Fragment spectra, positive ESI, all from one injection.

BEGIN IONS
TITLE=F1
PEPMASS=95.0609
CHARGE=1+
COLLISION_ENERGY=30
54.0346 149 C3H4N+ loss of C2H3N
66.0345 7 C4H4N+ loss of CH3N
67.0297 9 C3H3N2+ loss of C2H4
67.0548 11
68.0501 114 C4H6N+ loss of HCN
78.0344 23 C5H4N+ loss of NH3
95.0609 999 precursor
END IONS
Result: The ion is C5H7N2+. Class: Organonitrogen compounds. Confidence 1.00. tR 23.0 min.

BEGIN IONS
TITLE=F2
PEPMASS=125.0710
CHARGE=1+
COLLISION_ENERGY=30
76.0808 34
83.0610 999 C4H7N2+ loss of C2H2O
84.0449 195 C4H6NO+ loss of C2H3N
84.0561 244
84.0643 186
97.0763 58 C5H9N2+ loss of CO
107.0607 51 C6H7N2+ loss of H2O
108.0447 45 C6H6NO+ loss of NH3
108.0640 97
125.0713 461 precursor
END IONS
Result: Likely formula C6H8N2O ([M+H]+, ion C6H9N2O+). Confidence 0.92. tR 23.0 min.

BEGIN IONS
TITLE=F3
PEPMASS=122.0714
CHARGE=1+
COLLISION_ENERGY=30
54.0346 60 C3H4N+ loss of C3H4N2
64.0189 8 C4H2N+ loss of C2H6N2
68.0502 32 C4H6N+ loss of C2H2N2
81.0453 165 C4H5N2+ loss of C2H3N
82.0488 19
82.0531 21
95.0609 113 C5H7N2+ loss of HCN
96.0448 11
105.0451 27 C6H5N2+ loss of NH3
122.0715 999 precursor
END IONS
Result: The ion is C6H8N3+. Confidence 1.00. tR 23.0 min.

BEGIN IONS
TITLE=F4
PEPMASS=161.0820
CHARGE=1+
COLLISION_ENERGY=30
68.0502 88 C4H6N+ loss of C4H3N3
79.0297 115 C4H3N2+ loss of C4H6N2
93.0453 179 C5H5N2+ loss of C3H4N2
95.0609 45 C5H7N2+ loss of C3H2N2
119.0607 49 C7H7N2+ loss of CH2N2
120.0559 707 C6H6N3+ loss of C2H3N
121.0637 246 C6H7N3+•
134.0714 94 C7H8N3+ loss of HCN
138.0663 39
161.0823 999 precursor
END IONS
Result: The ion is C8H9N4+. Confidence 1.00. tR 23.1 min.

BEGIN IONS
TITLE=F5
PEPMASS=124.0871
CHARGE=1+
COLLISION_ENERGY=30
71.8966 9
74.8848 10
83.0609 121 C4H7N2+ loss of C2H3N
85.1043 10
107.0607 17 C6H7N2+ loss of NH3
112.9201 10
115.9344 12
121.1301 12
124.0871 999 precursor
END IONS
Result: The ion is C6H10N3+. Confidence 1.00. tR 23.1 min.

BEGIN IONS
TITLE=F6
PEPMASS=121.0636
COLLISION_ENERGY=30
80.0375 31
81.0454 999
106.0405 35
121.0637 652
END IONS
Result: Unknown. tR 23.1 min.

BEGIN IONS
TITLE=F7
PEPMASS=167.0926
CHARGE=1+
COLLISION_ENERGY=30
67.0297 37
83.0609 35
107.0607 61 C6H7N2+ loss of CH4N2O
124.0872 940 C6H10N3+ loss of HNCO
125.0824 999 C5H9N4+ loss of C2H2O
148.0869 71
149.0822 196 C7H9N4+ loss of H2O
END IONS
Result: Likely formula C7H10N4O ([M+H]+, ion C7H11N4O+). Confidence 0.88. tR 23.1 min.
Ranked candidates for C7H10N4O [M+H]+: N-(2-amino-6-methylpyrimidin-4-yl)acetamide, CC(=O)Nc1cc(C)nc(N)n1 29% | CC(=O)Nc1nc(C)nc(C)n1 (in silico) 5% | something else 66%

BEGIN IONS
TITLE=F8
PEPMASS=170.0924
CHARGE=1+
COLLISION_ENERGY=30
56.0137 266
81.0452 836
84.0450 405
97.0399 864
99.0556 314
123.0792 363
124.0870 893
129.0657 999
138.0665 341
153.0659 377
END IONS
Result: No annotation. tR 23.1 min.

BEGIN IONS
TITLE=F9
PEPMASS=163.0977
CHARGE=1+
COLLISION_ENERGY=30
54.0346 469 C3H4N+
81.0454 596 C4H5N2+ loss of C4H6N2
82.0532 271
95.0609 34
122.0715 999 C6H8N3+ loss of C2H3N
123.0793 290 C6H9N3+•
136.0870 226 C7H10N3+ loss of HCN
140.0819 61
163.0979 628 precursor
END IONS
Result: The ion is C8H11N4+. Confidence 1.00. tR 23.1 min.

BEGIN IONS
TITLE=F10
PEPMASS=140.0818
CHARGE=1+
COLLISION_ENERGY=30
57.0455 108 C2H5N2+ loss of C4H5NO
58.0294 357 C2H4NO+ loss of C4H6N2
71.0610 36
95.0609 54 C5H7N2+ loss of CH3NO
98.0717 999 C4H8N3+ loss of C2H2O
99.0557 209 C4H7N2O+ loss of C2H3N
112.0871 43 C5H10N3+ loss of CO
113.0714 42 C5H9N2O+ loss of HCN
122.0715 637 C6H8N3+ loss of H2O
140.0818 426 precursor
END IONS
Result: Likely formula C6H9N3O ([M+H]+, ion C6H10N3O+). Class: Organonitrogen compounds. Confidence 0.99. tR 23.1 min.
Ranked candidates for C6H9N3O [M+H]+: N-(1-methylpyrazol-4-yl)acetamide, CC(=O)Nc1cnn(C)c1 7% | N-(2-methyl-1H-imidazol-5-yl)acetamide, CC(=O)Nc1cnc(C)[nH]1 6% | something else 87%

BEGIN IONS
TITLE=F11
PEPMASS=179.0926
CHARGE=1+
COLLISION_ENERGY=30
56.0138 52 C2H2NO+
95.0609 143 C5H7N2+ loss of C3H4N2O
97.0401 93 C4H5N2O+ loss of C4H6N2
137.0823 999 C6H9N4+ loss of C2H2O
161.0822 31
179.0927 212 precursor
END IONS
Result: The ion is C8H11N4O+. Confidence 1.00. tR 23.1 min.

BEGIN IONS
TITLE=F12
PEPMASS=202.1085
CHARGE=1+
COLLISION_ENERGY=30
120.0559 77 C6H6N3+ loss of C4H6N2
161.0823 999 C8H9N4+ loss of C2H3N
179.0928 72
202.1088 114 precursor
END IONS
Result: The ion is C10H12N5+. Confidence 1.00. tR 23.1 min.

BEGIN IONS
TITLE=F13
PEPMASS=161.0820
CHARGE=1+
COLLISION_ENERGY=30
68.0502 165 C4H6N+ loss of C4H3N3
79.0297 137 C4H3N2+ loss of C4H6N2
93.0453 307 C5H5N2+ loss of C3H4N2
95.0609 85 C5H7N2+ loss of C3H2N2
96.0449 91
119.0606 109 C7H7N2+ loss of CH2N2
120.0559 811 C6H6N3+ loss of C2H3N
121.0637 265 C6H7N3+•
134.0714 116 C7H8N3+ loss of HCN
161.0822 999 precursor
END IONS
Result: The ion is C8H9N4+. Confidence 1.00. tR 23.1 min.

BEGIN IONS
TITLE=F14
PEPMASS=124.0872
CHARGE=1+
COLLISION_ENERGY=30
83.0609 100 C4H7N2+ loss of C2H3N
100.9263 11
107.0609 12 C6H7N2+ loss of NH3
114.8934 12
124.0872 999 precursor
END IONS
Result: The ion is C6H10N3+. Confidence 1.00. tR 23.1 min.

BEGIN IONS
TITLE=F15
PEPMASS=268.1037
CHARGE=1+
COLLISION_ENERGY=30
136.0619 999 C5H6N5+ protonated adenine
268.1042 59 precursor
END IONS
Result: C10H13N5O4, seen as [M+H]+; assigned to Adenosine, Nc1ncnc2c1ncn2C1OC(CO)C(O)C1O. Class: Purine nucleosides. Confidence 0.90. tR 23.1 min.
Ranked candidates for C10H13N5O4 [M+H]+: Adenosine, Nc1ncnc2c1ncn2C1OC(CO)C(O)C1O 90% | something else 10%

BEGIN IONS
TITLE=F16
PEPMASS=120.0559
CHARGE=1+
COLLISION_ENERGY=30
52.0189 35 C3H2N+ loss of C3H4N2
66.0345 27 C4H4N+ loss of C2H2N2
68.0501 19
79.0297 141 C4H3N2+ loss of C2H3N
80.0374 10
93.0452 299 C5H5N2+ loss of HCN
103.0547 9
111.0555 13
120.0559 999 precursor
END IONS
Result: The ion is C6H6N3+. Confidence 1.00. tR 23.1 min.

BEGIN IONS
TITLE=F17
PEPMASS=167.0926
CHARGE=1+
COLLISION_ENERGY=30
67.0297 35
124.0747 41
124.0872 272 C6H10N3+ loss of HNCO
125.0824 999 C5H9N4+ loss of C2H2O
149.0823 198 C7H9N4+ loss of H2O
END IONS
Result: Likely formula C7H10N4O ([M+H]+, ion C7H11N4O+). Class: Organonitrogen compounds. Confidence 0.91. tR 23.1 min.
Ranked candidates for C7H10N4O [M+H]+: CC(=O)Nc1nc(C)nc(C)n1 (in silico) 6% | CC(=O)Nc1nnc(C)c(C)n1 (in silico) 5% | N-[6-(methylamino)pyrimidin-4-yl]acetamide, CNc1cc(NC(C)=O)ncn1 4% | something else 85%

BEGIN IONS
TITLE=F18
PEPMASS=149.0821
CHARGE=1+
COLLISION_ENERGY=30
65.0393 144 C5H5+ loss of C2H4N4
67.0298 999 C3H3N2+ loss of C4H6N2
93.0341 59
107.0605 57 C6H7N2+ loss of CH2N2
108.0559 73 C5H6N3+ loss of C2H3N
108.0648 52
108.0685 286 C6H8N2+•
121.0286 650
121.0397 211
149.0824 719 precursor
END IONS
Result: The ion is C7H9N4+. Confidence 0.98. tR 23.1 min.
Ranked candidates for C7H8N4 [M+H]+: (2,6-dimethylpyrimidin-4-yl)cyanamide, Cc1cc(NC#N)nc(C)n1 40% | 5,7-dimethyl-[1,2,4]triazolo[1,5-a]pyrimidine, Cc1cc(C)n2ncnc2n1 8% | (4,6-Dimethylpyrimidin-2-yl)cyanamide, Cc1cc(C)nc(NC#N)n1 6% | something else 46%

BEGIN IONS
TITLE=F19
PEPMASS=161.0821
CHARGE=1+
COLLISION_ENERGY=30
72.0814 214
73.0291 109
115.0393 100
119.0436 72
119.0482 128 C6H5N3+•
120.0559 999 C6H6N3+ loss of C2H3N
133.0636 327 C7H7N3+•
138.0663 252
159.0665 210
161.0825 76 precursor
END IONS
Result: The ion is C8H9N4+. Confidence 0.98. tR 23.2 min.

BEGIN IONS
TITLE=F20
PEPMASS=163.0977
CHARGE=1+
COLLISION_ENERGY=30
54.0346 599 C3H4N+
81.0454 821 C4H5N2+ loss of C4H6N2
82.0532 430
122.0478 47
122.0716 999 C6H8N3+ loss of C2H3N
123.0794 447 C6H9N3+•
136.0870 199 C7H10N3+ loss of HCN
140.0820 59
163.0979 659 precursor
END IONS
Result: The ion is C8H11N4+. Confidence 1.00. tR 23.2 min.

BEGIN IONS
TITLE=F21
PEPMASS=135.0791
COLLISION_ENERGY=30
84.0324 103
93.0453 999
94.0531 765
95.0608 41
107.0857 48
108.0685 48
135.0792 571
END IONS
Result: No annotation. tR 23.2 min.

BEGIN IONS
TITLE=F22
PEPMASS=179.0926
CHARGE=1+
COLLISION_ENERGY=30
56.0138 137 C2H2NO+
95.0609 161 C5H7N2+ loss of C3H4N2O
97.0402 164 C4H5N2O+ loss of C4H6N2
120.0559 34
137.0823 999 C6H9N4+ loss of C2H2O
161.0822 39
179.0928 246 precursor
END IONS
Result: The ion is C8H11N4O+. Confidence 1.00. tR 23.2 min.

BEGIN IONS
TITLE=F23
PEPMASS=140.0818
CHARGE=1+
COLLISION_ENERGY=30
57.0454 74 C2H5N2+ loss of C4H5NO
58.0295 999 C2H4NO+ loss of C4H6N2
81.0215 97
95.0608 49 C5H7N2+ loss of CH3NO
98.0717 772 C4H8N3+ loss of C2H2O
99.0557 277 C4H7N2O+ loss of C2H3N
122.0714 448 C6H8N3+ loss of H2O
123.0560 31
140.0819 424 precursor
END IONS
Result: Likely formula C6H9N3O ([M+H]+, ion C6H10N3O+). Confidence 0.95. tR 23.2 min.

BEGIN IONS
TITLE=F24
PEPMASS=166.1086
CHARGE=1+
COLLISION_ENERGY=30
67.0297 41 C3H3N2+ loss of C4H9N3
124.0872 145 C6H10N3+ loss of CH2N2
125.0824 999 C5H9N4+ loss of C2H3N
149.0823 193 C7H9N4+ loss of NH3
166.1088 360 precursor
END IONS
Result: The ion is C7H12N5+. Confidence 1.00. tR 23.2 min.

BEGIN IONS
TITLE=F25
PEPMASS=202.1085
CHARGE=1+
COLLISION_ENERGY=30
120.0559 75 C6H6N3+ loss of C4H6N2
161.0823 999 C8H9N4+ loss of C2H3N
179.0927 60
202.1087 95 precursor
END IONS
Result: The ion is C10H12N5+. Confidence 1.00. tR 23.2 min.

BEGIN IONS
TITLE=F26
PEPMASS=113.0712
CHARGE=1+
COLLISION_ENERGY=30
54.0346 399 C3H4N+ loss of C2H5NO
67.0549 118
70.0294 370 C3H4NO+ loss of C2H5N
72.0450 142 C3H6NO+ loss of C2H3N
81.0453 926 C4H5N2+ loss of CH4O
83.0610 780 C4H7N2+ loss of CH2O
85.0765 120 C4H9N2+ loss of CO
96.0085 249
98.0353 69
113.0712 999 precursor
END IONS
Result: Likely formula C5H8N2O ([M+H]+, ion C5H9N2O+). Confidence 0.88. tR 23.2 min.
Ranked candidates for C5H8N2O [M+H]+: 4-(methoxymethyl)-1H-pyrazole, COCc1cn[nH]c1 7% | 2-methoxy-1,2-dihydropyrazine, COC1C=NC=CN1 5% | something else 88%

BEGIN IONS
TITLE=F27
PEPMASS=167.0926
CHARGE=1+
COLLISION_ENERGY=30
67.0298 48 C3H3N2+
124.0872 95 C6H10N3+ loss of HNCO
125.0825 999 C5H9N4+ loss of C2H2O
149.0823 186 C7H9N4+ loss of H2O
END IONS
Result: Likely formula C7H10N4O ([M+H]+, ion C7H11N4O+). Class: Organonitrogen compounds. Confidence 0.91. tR 23.2 min.
Ranked candidates for C7H10N4O [M+H]+: CC(=O)Nc1nc(C)nc(C)n1 (in silico) 6% | CC(=O)Nc1nnc(C)c(C)n1 (in silico) 5% | N-[6-(methylamino)pyrimidin-4-yl]acetamide, CNc1cc(NC(C)=O)ncn1 4% | something else 85%

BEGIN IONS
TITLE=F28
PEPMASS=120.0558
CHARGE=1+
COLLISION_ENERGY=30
52.0189 26 C3H2N+ loss of C3H4N2
66.0345 30 C4H4N+ loss of C2H2N2
68.0502 24
79.0297 154 C4H3N2+ loss of C2H3N
93.0453 325 C5H5N2+ loss of HCN
111.0557 14
120.0559 999 precursor
END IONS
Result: The ion is C6H6N3+. Confidence 1.00. tR 23.2 min.

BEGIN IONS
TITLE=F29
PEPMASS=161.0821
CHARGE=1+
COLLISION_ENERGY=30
68.0502 209 C4H6N+ loss of C4H3N3
79.0297 139 C4H3N2+ loss of C4H6N2
93.0452 394 C5H5N2+ loss of C3H4N2
95.0609 114 C5H7N2+ loss of C3H2N2
96.0449 101
119.0606 141 C7H7N2+ loss of CH2N2
120.0559 805 C6H6N3+ loss of C2H3N
121.0637 232 C6H7N3+•
134.0713 134 C7H8N3+ loss of HCN
161.0822 999 precursor
END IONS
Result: The ion is C8H9N4+. Confidence 1.00. tR 23.2 min.

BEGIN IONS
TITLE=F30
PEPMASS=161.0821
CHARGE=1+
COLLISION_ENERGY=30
72.0814 265
73.0290 151
115.0393 150
119.0481 97
119.0607 55 C7H7N2+ loss of CH2N2
120.0558 999 C6H6N3+ loss of C2H3N
133.0635 392 C7H7N3+•
138.0662 242
159.0665 201
161.0825 78 precursor
END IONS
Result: The ion is C8H9N4+. Confidence 0.98. tR 23.2 min.

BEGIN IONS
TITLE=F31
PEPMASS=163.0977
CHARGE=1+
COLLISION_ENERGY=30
54.0346 864 C3H4N+
81.0454 984 C4H5N2+ loss of C4H6N2
82.0532 487
122.0477 63
122.0715 999 C6H8N3+ loss of C2H3N
123.0793 502 C6H9N3+•
136.0870 94 C7H10N3+ loss of HCN
140.0819 68
163.0979 560 precursor
END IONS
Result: The ion is C8H11N4+. Confidence 1.00. tR 23.2 min.

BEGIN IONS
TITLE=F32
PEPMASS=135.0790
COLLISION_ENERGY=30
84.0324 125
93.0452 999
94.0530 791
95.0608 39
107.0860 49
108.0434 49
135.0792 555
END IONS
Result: Unknown. tR 23.2 min.

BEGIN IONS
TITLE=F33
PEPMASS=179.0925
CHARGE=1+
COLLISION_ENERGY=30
56.0138 163 C2H2NO+
95.0609 161 C5H7N2+ loss of C3H4N2O
97.0401 195 C4H5N2O+ loss of C4H6N2
120.0558 32
137.0823 999 C6H9N4+ loss of C2H2O
161.0821 41 C8H9N4+ loss of H2O
179.0927 242 precursor
END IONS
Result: The ion is C8H11N4O+. Confidence 1.00. tR 23.2 min.

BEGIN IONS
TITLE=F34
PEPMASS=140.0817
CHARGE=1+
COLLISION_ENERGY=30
58.0295 999 C2H4NO+ loss of C4H6N2
69.9930 33
81.0214 132 C4H3NO+•
98.0718 214 C4H8N3+ loss of C2H2O
99.0558 308 C4H7N2O+ loss of C2H3N
122.0716 122 C6H8N3+ loss of H2O
140.0819 200 precursor
END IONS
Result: The ion is C6H10N3O+. Confidence 1.00. tR 23.2 min.

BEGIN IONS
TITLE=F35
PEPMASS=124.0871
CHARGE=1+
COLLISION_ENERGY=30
50.0073 13
83.0610 62 C4H7N2+ loss of C2H3N
84.8915 13
96.9150 14
124.0871 999 precursor
END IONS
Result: The ion is C6H10N3+. Confidence 0.96. tR 23.2 min.

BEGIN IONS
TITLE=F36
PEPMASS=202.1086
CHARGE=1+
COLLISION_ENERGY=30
120.0558 72 C6H6N3+ loss of C4H6N2
161.0822 999 C8H9N4+ loss of C2H3N
179.0927 67
202.1087 87 precursor
END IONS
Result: The ion is C10H12N5+. Confidence 0.99. tR 23.2 min.

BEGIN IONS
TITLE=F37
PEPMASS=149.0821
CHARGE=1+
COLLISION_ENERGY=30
59.0214 45
65.0393 104 C5H5+ loss of C2H4N4
67.0298 999 C3H3N2+ loss of C4H6N2
93.0339 72
108.0560 102 C5H6N3+ loss of C2H3N
108.0686 390 C6H8N2+•
121.0285 366
149.0822 620 precursor
END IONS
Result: The ion is C7H9N4+. Confidence 0.98. tR 23.3 min.
Ranked candidates for C7H8N4 [M+H]+: (2,6-dimethylpyrimidin-4-yl)cyanamide, Cc1cc(NC#N)nc(C)n1 40% | 5,7-dimethyl-[1,2,4]triazolo[1,5-a]pyrimidine, Cc1cc(C)n2ncnc2n1 8% | (4,6-Dimethylpyrimidin-2-yl)cyanamide, Cc1cc(C)nc(NC#N)n1 6% | something else 46%

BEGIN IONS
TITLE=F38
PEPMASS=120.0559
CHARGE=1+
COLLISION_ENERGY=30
52.0189 36 C3H2N+ loss of C3H4N2
66.0345 27 C4H4N+ loss of C2H2N2
68.0502 22
79.0297 206 C4H3N2+ loss of C2H3N
93.0453 316 C5H5N2+ loss of HCN
111.0556 13
120.0559 999 precursor
END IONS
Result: The ion is C6H6N3+. Confidence 1.00. tR 23.3 min.

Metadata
Species: Mus musculus
Acquired on: Thermo Q Exactive HF-X Orbitrap
Study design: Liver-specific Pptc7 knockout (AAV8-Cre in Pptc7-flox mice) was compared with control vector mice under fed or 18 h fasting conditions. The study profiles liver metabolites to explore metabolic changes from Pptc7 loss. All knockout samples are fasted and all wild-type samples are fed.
Treatment: fasting 18 h
Method: HILIC positive mode
Genotype: hepatic Pptc7 knockout
Material: Liver
Extract: acetonitrile/methanol/water 4/4/2
Study: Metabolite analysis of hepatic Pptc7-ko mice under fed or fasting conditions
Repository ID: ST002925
